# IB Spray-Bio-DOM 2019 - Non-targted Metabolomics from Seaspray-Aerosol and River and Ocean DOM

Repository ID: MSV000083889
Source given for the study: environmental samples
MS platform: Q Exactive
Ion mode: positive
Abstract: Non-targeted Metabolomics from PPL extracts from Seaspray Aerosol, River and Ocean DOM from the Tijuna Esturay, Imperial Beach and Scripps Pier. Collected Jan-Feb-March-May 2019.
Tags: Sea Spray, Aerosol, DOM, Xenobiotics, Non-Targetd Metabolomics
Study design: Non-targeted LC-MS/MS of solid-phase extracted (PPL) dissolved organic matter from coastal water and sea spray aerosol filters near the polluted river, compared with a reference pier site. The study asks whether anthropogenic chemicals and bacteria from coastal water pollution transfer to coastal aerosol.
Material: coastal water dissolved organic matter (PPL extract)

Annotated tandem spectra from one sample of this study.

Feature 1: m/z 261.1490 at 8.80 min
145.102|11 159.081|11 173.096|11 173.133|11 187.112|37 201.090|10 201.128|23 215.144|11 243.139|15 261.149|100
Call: Ion formula C16H21O3+; adduct and structure open.

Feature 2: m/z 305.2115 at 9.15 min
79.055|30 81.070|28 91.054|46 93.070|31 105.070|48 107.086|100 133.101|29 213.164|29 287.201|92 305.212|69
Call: Fragments: 287.201 C19H27O2+, 107.086 C8H11+, 105.070 C8H9+, 91.054 C7H7+. Level 3: related to the [M+H-H2O]+ ion of Dehydroepiandrosterone, CC12CCC3C(CC=C4CC(O)CCC43C)C1CCC2=O, with +H2O2 (+34.0055 Da). Ion formula C19H29O3+. The link is tentative.
